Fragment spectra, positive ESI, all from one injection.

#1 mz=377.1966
85.066 (0.19) "C5H9O+"; 107.050 (0.19) "C7H7O+"; 109.066 (0.19) "C7H9O+"; 137.060 (0.27) "C8H9O2+"; 145.065 (0.21) "C10H9O+";
147.081 (0.21) "C10H11O+"; 149.061 (0.54) "C9H9O2+"; 159.117 (0.21) "C12H15+"; 163.076 (0.24) "C10H11O2+"; 165.128 (0.18) "C11H17O+";
167.035 (0.22) "C8H7O4+"; 173.061 (0.32) "C11H9O2+"; 175.076 (0.63) "C11H11O2+"; 177.054 (0.35); 179.071 (0.23) "C10H11O3+ loss of C11H18O3";
187.113 (0.43) "C13H15O+ loss of C8H14O5"; 191.071 (0.72) "C11H11O3+ loss of C10H18O3"; 201.055 (0.60) "C12H9O3+ loss of C9H20O3"; 203.071 (0.18) "C12H11O3+ loss of C9H18O3"; 205.123 (0.31) "C13H17O2+ loss of C8H12O4";
209.082 (0.27) "C11H13O4+ loss of C10H16O2"; 215.071 (0.18) "C13H11O3+ loss of C8H18O3"; 215.107 (0.78) "C14H15O2+ loss of C7H14O4"; 219.065 (0.46) "C12H11O4+ loss of C9H18O2"; 229.124 (0.22) "C15H17O2+ loss of C6H12O4";
233.083 (0.26) "C13H13O4+ loss of C8H16O2"; 233.118 (1.00) "C14H17O3+ loss of C7H12O3"; 247.134 (0.24) "C15H19O3+ loss of C6H10O3"; 257.118 (0.58) "C16H17O3+ loss of C5H12O3"; 275.129 (0.67) "C16H19O4+ loss of C5H10O2";
285.112 (0.20); 299.128 (0.19) "C18H19O4+ loss of C3H10O2"; 303.124 (0.22) "C17H19O5+ loss of C4H10O"; 313.181 (0.19) "C20H25O3+ loss of CH2O2 + H2O"; 341.176 (0.38) "C21H25O4+ loss of 2 H2O";
359.187 (0.24) "C21H27O5+ loss of H2O"
Assignment: Ion formula C21H29O6+; adduct and structure open. (p = 1.00). RT 4.5 min.

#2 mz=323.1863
123.082 (0.10) "C8H11O+"; 135.081 (0.18) "C9H11O+ loss of C9H16O4"; 137.097 (0.09) "C9H13O+ loss of C9H14O4"; 145.102 (0.10) "C11H13+ loss of C7H14O5"; 147.079 (0.19);
147.117 (0.14) "C11H15+ loss of C7H12O5"; 149.096 (0.09) "C10H13O+ loss of C8H14O4"; 159.081 (0.17) "C11H11O+ loss of C7H16O4"; 159.118 (0.10) "C12H15+ loss of C6H12O5"; 161.060 (0.09) "C10H9O2+ loss of C8H18O3";
163.077 (0.34) "C10H11O2+ loss of C8H16O3"; 165.091 (0.12) "C10H13O2+ loss of C8H14O3"; 165.128 (0.09) "C11H17O+ loss of C7H10O4"; 173.097 (0.12) "C12H13O+ loss of C6H14O4"; 175.075 (1.00) "C11H11O2+ loss of C7H16O3";
176.079 (0.16); 177.090 (0.15); 179.143 (0.16); 187.077 (0.09); 187.113 (0.12) "C13H15O+ loss of C5H12O4";
189.091 (0.11) "C12H13O2+ loss of C6H14O3"; 191.071 (0.10) "C11H11O3+ loss of C7H16O2"; 193.085 (0.21); 193.125 (0.19); 201.089 (0.10);
205.085 (0.15); 205.124 (0.09) "C13H17O2+ loss of C5H10O3"; 207.140 (0.30) "C13H19O2+ loss of C5H8O3"; 215.106 (0.33); 217.124 (0.22) "C14H17O2+ loss of C4H10O3";
229.124 (0.11) "C15H17O2+ loss of C3H10O3"; 233.114 (0.16); 235.132 (0.18); 247.134 (0.17) "C15H19O3+ loss of C3H8O2"; 287.160 (0.09);
323.185 (0.14) "C18H27O5+ (precursor)"
Assignment: Ion formula C18H27O5+; adduct and structure open. (p = 0.94). RT 4.6 min.

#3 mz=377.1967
137.060 (0.16) "C8H9O2+"; 145.066 (0.13) "C10H9O+"; 147.080 (0.17) "C10H11O+"; 149.059 (0.30); 159.117 (0.22) "C12H15+";
163.076 (0.15) "C10H11O2+"; 173.059 (0.19); 175.076 (0.43) "C11H11O2+"; 177.055 (0.33) "C10H9O3+"; 187.113 (0.38) "C13H15O+ loss of C8H14O5";
191.070 (0.30); 197.094 (0.16); 201.054 (0.16); 205.123 (0.34) "C13H17O2+ loss of C8H12O4"; 207.065 (0.17) "C11H11O4+ loss of C10H18O2";
209.082 (0.18) "C11H13O4+ loss of C10H16O2"; 215.072 (0.14) "C13H11O3+ loss of C8H18O3"; 215.108 (1.00) "C14H15O2+ loss of C7H14O4"; 216.111 (0.15); 219.065 (0.20) "C12H11O4+ loss of C9H18O2";
229.123 (0.21) "C15H17O2+ loss of C6H12O4"; 233.118 (0.72) "C14H17O3+ loss of C7H12O3"; 243.102 (0.14) "C15H15O3+ loss of C6H14O3"; 247.134 (0.24) "C15H19O3+ loss of C6H10O3"; 257.117 (0.41) "C16H17O3+ loss of C5H12O3";
259.133 (0.15) "C16H19O3+ loss of C5H10O3"; 263.093 (0.14) "C14H15O5+ loss of C7H14O"; 275.094 (0.16) "C15H15O5+ loss of C6H14O"; 275.129 (0.54) "C16H19O4+ loss of C5H10O2"; 285.112 (0.28);
299.127 (0.15); 303.122 (0.32); 323.164 (0.14); 341.178 (0.42) "C21H25O4+ loss of 2 H2O"; 359.187 (0.21) "C21H27O5+ loss of H2O";
377.195 (0.14) "C21H29O6+ (precursor)"
Assignment: C21H29O6+; most likely C21H28O6 as [M+H]+. No structure assigned. (p = 0.96). RT 4.7 min.

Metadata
Source given for the study: food fermentation metagenome
Acquired on: maXis
Preparation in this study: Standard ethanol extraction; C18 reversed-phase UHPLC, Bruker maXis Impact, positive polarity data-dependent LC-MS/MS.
Extract: ethanol
Dose: 10 uL injection
Material: Grain_mixtures_zoo_foods_other_plant
Food description: Styrian Golding hops pellet
Method: maXis Impact, C18 RP-UHPLC, positive mode LC-MS/MS
Title: GFOP - Food - Plate4 fermented
